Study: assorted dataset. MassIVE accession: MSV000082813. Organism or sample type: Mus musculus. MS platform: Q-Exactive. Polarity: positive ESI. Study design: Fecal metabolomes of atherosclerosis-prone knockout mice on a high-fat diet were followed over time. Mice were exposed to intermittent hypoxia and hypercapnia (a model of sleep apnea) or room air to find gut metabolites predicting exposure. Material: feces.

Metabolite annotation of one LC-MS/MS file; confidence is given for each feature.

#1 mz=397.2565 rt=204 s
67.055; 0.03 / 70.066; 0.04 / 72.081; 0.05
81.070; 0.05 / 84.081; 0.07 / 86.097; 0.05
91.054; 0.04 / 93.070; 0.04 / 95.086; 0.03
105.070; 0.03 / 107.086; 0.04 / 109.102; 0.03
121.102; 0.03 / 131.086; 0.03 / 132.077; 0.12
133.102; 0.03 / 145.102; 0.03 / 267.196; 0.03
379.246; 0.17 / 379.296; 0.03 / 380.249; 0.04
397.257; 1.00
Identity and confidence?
Main product ions: 379.246 C18H31N6O3+, 132.077 C4H10N3O2+, 86.097 C5H12N+, 84.081 C5H10N+. Formula only (level 4): C18H32N6O4, [M+H]+.

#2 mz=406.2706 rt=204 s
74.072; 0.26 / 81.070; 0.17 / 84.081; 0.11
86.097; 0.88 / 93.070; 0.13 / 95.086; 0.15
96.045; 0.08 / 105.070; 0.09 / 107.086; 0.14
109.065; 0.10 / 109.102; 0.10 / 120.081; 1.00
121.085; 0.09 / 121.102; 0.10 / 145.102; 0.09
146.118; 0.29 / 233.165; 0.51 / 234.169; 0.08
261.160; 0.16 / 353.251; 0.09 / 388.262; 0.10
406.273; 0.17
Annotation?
Tentative composition C22H36N3O4+.

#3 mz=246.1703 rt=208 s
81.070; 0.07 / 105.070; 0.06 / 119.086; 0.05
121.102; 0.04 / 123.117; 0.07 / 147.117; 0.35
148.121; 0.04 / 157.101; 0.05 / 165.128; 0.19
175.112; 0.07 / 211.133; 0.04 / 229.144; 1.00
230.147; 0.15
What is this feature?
Ion formula C12H24NO4+; adduct and structure open.

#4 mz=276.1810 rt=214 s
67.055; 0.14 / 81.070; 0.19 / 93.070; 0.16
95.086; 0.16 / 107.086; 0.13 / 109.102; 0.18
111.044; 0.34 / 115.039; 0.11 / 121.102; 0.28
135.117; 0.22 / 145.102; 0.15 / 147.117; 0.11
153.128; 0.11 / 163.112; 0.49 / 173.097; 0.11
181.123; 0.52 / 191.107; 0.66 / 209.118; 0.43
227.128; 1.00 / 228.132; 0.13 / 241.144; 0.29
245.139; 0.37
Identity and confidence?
Ion formula C13H26NO5+; adduct and structure open.

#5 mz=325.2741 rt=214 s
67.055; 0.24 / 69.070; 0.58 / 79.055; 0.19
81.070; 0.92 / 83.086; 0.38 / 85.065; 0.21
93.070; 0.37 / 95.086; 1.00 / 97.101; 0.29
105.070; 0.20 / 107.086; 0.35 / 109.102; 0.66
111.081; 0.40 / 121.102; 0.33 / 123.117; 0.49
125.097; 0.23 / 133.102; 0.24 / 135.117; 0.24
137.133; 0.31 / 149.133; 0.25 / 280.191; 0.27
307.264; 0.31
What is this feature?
Fragments: 109.102 C8H13+, 95.086 C7H11+, 81.070 C6H9+. Ion formula C20H37O3+; adduct and structure open.

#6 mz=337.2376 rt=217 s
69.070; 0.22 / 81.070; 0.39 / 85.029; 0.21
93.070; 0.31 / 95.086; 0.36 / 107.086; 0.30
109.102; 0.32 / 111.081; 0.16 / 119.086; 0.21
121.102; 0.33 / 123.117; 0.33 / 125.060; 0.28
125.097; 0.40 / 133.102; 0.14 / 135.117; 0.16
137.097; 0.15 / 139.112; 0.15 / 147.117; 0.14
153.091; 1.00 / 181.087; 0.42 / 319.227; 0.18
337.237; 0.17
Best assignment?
Fragment formulas: 181.087 C10H13O3+, 153.091 C9H13O2+, 125.097 C8H13O+, 81.070 C6H9+. Ion formula C20H33O4+; adduct and structure open.

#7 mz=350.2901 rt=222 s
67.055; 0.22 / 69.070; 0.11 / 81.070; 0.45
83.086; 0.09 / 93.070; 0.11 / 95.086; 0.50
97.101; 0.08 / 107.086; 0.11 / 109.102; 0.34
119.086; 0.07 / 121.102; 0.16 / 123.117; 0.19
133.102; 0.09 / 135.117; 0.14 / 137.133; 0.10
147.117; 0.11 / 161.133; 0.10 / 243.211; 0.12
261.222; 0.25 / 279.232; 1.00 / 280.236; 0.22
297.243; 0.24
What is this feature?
Likely formula C18H36O5 ([M+NH4]+, ion C18H40NO5+).
Chance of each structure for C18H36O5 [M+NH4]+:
  Isophloionolic acid, O=C(O)CCCCCCCC(O)C(O)CCCCCCCCO: 0.19
  something else: 0.81

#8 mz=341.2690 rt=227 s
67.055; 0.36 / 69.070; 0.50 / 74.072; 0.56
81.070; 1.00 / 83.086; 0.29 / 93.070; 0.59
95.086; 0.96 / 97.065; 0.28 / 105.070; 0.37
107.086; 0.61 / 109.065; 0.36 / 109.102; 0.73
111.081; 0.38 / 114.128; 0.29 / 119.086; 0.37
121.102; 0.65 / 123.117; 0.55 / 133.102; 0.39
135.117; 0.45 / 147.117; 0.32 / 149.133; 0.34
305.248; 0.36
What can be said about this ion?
Ion formula C20H37O4+; adduct and structure open.

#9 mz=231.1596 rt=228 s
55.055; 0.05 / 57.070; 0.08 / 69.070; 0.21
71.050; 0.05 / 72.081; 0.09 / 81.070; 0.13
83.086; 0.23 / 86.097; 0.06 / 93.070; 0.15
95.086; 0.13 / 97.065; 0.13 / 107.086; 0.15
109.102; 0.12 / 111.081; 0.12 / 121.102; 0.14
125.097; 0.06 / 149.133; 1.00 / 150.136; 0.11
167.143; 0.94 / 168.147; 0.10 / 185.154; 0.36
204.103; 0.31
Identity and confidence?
Likely formula C12H22O4 ([M+H]+, ion C12H23O4+).

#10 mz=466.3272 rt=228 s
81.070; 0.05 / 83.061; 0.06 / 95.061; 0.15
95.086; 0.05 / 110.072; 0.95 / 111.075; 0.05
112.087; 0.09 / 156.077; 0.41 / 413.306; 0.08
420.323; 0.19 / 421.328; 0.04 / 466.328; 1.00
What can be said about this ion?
Ion formula C25H44N3O5+; adduct and structure open.

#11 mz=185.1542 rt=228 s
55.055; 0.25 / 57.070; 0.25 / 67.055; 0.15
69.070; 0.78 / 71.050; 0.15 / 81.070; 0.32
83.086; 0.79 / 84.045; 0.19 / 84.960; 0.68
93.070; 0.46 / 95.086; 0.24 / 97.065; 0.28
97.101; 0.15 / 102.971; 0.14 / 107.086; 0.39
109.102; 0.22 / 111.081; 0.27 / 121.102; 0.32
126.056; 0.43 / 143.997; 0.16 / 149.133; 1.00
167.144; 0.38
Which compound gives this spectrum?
Main product ions: 149.133 C11H17+, 83.086 C6H11+. Ion formula C11H21O2+; adduct and structure open. Co-elutes with 9, which gives this ion as a fragment: possibly formed in the source.

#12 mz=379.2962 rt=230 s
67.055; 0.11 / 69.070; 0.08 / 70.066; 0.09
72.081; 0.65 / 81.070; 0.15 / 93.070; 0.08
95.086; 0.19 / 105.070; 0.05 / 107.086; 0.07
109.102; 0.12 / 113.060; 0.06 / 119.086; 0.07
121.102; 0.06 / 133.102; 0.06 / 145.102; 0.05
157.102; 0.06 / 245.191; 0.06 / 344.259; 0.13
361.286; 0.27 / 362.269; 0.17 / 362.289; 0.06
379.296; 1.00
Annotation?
Likely formula C22H38N2O3 ([M+H]+, ion C22H39N2O3+).

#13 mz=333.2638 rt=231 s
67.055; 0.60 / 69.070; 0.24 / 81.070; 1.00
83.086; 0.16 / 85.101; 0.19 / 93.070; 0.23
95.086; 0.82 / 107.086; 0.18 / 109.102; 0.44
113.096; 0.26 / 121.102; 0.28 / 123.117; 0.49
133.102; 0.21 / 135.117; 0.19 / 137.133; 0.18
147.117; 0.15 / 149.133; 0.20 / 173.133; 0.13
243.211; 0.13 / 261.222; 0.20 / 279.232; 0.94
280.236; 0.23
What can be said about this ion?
Likely formula C18H36O5 ([M+H]+, ion C18H37O5+). Likely class: Fatty Acyls.
Chance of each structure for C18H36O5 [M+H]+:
  CCCCCC(O)C(O)CC(O)CCCCCCCCC(=O)O (in silico): 0.05
  9,10,13-trihydroxystearic acid, CCCCCC(O)CCC(O)C(O)CCCCCCCC(=O)O: 0.04
  9,12,13-trihydroxyoctadecanoic acid, CCCCCC(O)C(O)CCC(O)CCCCCCCC(=O)O (in silico): 0.03
  something else: 0.88

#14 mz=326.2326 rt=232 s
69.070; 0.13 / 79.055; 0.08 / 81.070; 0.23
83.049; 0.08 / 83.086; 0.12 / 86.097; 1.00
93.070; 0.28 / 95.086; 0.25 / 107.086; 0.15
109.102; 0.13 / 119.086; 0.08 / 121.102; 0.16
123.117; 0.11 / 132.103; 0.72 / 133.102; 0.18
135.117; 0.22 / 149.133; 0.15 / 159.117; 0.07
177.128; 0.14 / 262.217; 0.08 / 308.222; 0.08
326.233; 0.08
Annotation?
Ion formula C18H32NO4+; adduct and structure open. Likely class: Carboxylic acids and derivatives.
Chance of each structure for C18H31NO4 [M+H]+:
  N-<9,10-dihydrojasmonoyl>-(S)-isoleucine, CCCCCC1C(=O)CCC1CC(=O)NC(C(=O)O)C(C)CC: 0.21
  something else: 0.79

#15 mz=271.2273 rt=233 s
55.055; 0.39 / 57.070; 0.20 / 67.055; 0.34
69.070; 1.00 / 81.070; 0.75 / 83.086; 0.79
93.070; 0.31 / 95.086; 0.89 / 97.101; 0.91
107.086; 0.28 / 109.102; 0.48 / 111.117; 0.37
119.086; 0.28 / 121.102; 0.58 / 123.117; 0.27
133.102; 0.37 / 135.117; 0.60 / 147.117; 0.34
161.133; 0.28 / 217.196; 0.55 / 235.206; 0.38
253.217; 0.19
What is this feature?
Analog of 16-hydroxypalmitic acid (O=C(O)CCCCCCCCCCCCCCCO); mass difference -2.0157, -H2. 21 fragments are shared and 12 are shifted. So [M+H]+ of C16H30O3. Likely change: two fewer hydrogens (one more ring or double bond). Treat the relationship as a lead only.

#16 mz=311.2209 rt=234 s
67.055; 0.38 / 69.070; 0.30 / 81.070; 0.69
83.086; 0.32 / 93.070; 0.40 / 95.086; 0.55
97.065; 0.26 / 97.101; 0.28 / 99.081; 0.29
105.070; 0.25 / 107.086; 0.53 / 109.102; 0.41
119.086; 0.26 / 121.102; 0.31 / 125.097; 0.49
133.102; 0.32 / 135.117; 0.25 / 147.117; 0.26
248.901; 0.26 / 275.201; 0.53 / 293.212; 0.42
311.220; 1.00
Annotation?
Unknown.

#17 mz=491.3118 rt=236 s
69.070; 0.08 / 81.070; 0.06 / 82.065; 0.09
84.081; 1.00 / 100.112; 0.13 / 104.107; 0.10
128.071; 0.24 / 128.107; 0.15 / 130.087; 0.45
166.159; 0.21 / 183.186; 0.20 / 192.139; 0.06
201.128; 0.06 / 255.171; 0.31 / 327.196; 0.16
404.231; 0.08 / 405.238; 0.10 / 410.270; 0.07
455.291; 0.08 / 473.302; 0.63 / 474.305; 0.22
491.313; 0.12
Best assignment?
Tentative composition C27H43N2O6+.

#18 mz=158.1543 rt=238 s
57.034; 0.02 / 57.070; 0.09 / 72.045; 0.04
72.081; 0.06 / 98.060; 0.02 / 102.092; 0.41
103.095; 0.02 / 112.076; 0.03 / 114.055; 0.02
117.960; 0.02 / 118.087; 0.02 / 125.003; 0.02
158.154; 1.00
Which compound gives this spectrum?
Likely formula C9H19NO ([M+H]+, ion C9H20NO+).

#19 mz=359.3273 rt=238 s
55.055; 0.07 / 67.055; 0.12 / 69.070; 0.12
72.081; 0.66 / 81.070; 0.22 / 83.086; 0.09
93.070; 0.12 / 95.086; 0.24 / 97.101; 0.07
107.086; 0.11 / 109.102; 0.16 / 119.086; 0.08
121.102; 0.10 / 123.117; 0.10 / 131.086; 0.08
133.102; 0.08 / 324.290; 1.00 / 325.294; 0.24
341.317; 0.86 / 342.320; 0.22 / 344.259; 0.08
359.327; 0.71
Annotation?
Main product ions: 341.317 C20H41N2O2+, 324.290 C20H38NO2+, 109.102 C8H13+, 95.086 C7H11+, 81.070 C6H9+, 72.081 C4H10N+. Likely formula C20H42N2O3 ([M+H]+, ion C20H43N2O3+).
Chance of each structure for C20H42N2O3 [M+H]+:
  NCCCCNC(=O)CCCCCCCCC(O)CCCCCCO (in silico): 0.09
  NCCCCNC(=O)CCCCCCCC(O)CCCCCCCO (in silico): 0.07
  something else: 0.84

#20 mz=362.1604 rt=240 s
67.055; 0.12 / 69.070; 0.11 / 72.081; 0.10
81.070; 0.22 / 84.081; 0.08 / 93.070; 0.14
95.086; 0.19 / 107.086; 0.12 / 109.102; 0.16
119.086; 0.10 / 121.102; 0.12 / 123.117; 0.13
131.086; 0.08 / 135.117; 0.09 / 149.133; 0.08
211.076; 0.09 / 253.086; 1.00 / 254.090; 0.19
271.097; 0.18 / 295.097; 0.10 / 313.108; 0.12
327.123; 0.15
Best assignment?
Main product ions: 253.086 C16H13O3+, 81.070 C6H9+. Likely formula C19H20O6 ([M+NH4]+, ion C19H24NO6+).
